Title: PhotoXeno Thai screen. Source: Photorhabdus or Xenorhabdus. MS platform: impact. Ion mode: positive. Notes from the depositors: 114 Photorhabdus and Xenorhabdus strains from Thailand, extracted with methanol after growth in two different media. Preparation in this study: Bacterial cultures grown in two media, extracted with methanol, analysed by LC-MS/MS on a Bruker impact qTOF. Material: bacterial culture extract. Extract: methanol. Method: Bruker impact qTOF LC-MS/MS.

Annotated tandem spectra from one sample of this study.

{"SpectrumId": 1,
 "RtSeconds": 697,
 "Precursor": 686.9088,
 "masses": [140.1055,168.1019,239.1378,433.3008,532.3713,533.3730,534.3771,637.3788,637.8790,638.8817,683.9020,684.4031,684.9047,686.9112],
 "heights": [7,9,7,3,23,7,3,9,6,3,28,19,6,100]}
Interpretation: Unassigned.

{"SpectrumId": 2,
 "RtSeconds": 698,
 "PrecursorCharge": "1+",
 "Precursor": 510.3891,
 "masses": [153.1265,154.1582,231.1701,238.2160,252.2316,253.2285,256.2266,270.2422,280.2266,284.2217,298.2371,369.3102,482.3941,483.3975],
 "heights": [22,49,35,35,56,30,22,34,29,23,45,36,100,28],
 "annotation": ["C10H17O+","C10H20N+","","C15H28NO+","C16H30NO+","","C15H30NO2+","C16H32NO2+","C17H30NO2+","C16H30NO3+","C17H32NO3+","","C27H52N3O4+",""]}
Interpretation: Composition C28H52N3O5+; not identified further. Class: Peptidomimetics. (p = 1.00)

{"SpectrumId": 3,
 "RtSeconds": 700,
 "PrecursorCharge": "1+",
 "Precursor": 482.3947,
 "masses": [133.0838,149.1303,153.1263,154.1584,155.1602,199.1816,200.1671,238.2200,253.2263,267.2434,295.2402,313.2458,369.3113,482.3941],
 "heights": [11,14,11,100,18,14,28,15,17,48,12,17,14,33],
 "annotation": ["","C11H17+","C10H17O+","C10H20N+","","","","","C15H29N2O+","C16H31N2O+","","C17H33N2O3+","","C27H52N3O4+ precursor"]}
Interpretation: Composition C27H52N3O4+; not identified further. Class: Peptidomimetics. (p = 0.92)

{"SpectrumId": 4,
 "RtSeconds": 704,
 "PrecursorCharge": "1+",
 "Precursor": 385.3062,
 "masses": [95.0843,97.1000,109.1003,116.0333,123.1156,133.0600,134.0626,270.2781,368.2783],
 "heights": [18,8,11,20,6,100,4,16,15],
 "annotation": ["C7H11+","C7H13+","C8H13+","C4H6NO3+","C9H15+","C4H9N2O3+","","C17H36NO+","C21H38NO4+"]}
Interpretation: C21H41N2O4+; most likely C21H40N2O4 as [M+H]+. No structure assigned. Class: Carboxylic acids and derivatives. (p = 1.00)

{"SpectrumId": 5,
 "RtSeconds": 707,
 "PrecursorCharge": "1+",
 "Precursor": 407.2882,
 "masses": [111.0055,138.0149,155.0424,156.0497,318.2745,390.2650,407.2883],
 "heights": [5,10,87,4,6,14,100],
 "annotation": ["","C4H5NNaO3+","","","","","C21H40N2NaO4+ precursor"]}
Interpretation: C21H40N2NaO4+; most likely C21H40N2O4 as [M+Na]+. No structure assigned. Class: Carboxylic acids and derivatives. (p = 0.94).
Possible structures for C21H40N2O4 [M+Na]+ (probability): 4-amino-2-(heptadecanoylamino)-4-oxobutanoic acid, CCCCCCCCCCCCCCCCC(=O)NC(CC(N)=O)C(=O)O (in silico) 0.08; other 0.92

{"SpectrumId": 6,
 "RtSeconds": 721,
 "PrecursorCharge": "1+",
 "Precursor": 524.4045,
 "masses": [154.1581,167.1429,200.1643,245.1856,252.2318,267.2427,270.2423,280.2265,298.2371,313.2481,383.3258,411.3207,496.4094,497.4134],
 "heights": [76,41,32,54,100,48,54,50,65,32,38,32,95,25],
 "annotation": ["C10H20N+","C11H19O+","C11H22NO2+","","C16H30NO+","C16H31N2O+","C16H32NO2+","C17H30NO2+","C17H32NO3+","C17H33N2O3+","","","C28H54N3O4+",""]}
Interpretation: Xefoampeptide E, C29H53N3O5, [M+H]+, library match (level 2). SMILES CCCCCCCCC1CC(=O)NC(CC(C)C)C(=O)NC(CC(C)C)C(=O)NC(CC(C)C)C(=O)O1 No standard was run, so an isomer is possible. Belongs to Organic acids and derivatives > Peptidomimetics.
